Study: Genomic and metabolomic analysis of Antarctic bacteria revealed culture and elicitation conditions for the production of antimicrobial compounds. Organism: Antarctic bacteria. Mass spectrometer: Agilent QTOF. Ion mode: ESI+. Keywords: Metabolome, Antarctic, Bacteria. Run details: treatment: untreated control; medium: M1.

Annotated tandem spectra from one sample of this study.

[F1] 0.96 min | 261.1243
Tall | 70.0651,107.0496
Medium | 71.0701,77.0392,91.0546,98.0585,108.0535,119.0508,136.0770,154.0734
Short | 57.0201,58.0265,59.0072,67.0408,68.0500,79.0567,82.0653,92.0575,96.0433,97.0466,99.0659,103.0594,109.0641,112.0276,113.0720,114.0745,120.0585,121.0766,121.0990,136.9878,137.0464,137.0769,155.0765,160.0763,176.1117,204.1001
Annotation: Tentative: cyclo(tyrosyl-prolyl) (C14H16N2O3, [M+H]+), C1CCN2C(=O)C(Cc3ccc(O)cc3)N=C(O)C12, or a close isomer. (Organic acids and derivatives > Carboxylic acids and derivatives).
Annotated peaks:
- 70.0651 = C4H8N+
- 77.0392 = C6H5+
- 82.0653 = C5H8N+
- 91.0546 = C7H7+
- 96.0433 = C5H6NO+
- 98.0585 = C5H8NO+
- 107.0496 = C7H7O+
- 109.0641 = C7H9O+
- 113.0720 = C5H9N2O+

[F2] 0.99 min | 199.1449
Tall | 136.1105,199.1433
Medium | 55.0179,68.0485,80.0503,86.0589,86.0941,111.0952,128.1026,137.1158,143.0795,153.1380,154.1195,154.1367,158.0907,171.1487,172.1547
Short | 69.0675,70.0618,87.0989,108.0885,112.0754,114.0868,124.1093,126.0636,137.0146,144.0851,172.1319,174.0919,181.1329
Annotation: Composition C10H19N2O2+; not identified further. Possibly formed in the source.
Annotated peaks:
- 55.0179 = C3H3O+
- 68.0485 = C4H6N+
- 80.0503 = C5H6N+
- 86.0589 = C4H8NO+
- 136.1105 = C9H14N+
- 143.0795 = C6H11N2O2+
- 153.1380 = C9H17N2+
- 171.1487 = C9H19N2O+
- 199.1433 = C10H19N2O2+ (precursor)

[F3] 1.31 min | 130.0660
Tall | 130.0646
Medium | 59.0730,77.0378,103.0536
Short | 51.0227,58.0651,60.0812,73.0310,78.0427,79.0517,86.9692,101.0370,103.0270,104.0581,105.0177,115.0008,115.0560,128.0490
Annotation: Composition C9H8N+; not identified further. Possibly formed in the source.
Annotated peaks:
- 51.0227 = C4H3+
- 77.0378 = C6H5+
- 101.0370 = C8H5+
- 103.0536 = C8H7+
- 130.0646 = C9H8N+ (precursor)

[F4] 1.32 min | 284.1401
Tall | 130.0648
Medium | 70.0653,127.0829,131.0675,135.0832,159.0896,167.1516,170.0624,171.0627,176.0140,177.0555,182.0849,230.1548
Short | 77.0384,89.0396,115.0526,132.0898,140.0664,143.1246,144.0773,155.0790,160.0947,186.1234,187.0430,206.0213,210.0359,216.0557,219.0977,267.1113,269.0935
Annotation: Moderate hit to cyclo(L-Trp-L-Pro), O=C1NC(Cc2c[nH]c3ccccc23)C(=O)N2CCCC12; C16H17N3O2 as [M+H]+. The formula is firmer than the structure. Compound class: Organic acids and derivatives > Carboxylic acids and derivatives.
Annotated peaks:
- 130.0648 = C9H8N+
- 159.0896 = C10H11N2+

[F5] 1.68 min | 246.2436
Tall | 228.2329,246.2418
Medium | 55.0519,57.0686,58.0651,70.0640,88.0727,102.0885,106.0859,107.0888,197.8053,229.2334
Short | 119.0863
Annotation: Composition C14H32NO2+; not identified further.
Annotated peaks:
- 57.0686 = C4H9+
- 228.2329 = C14H30NO+
- 246.2418 = C14H32NO2+ (precursor)
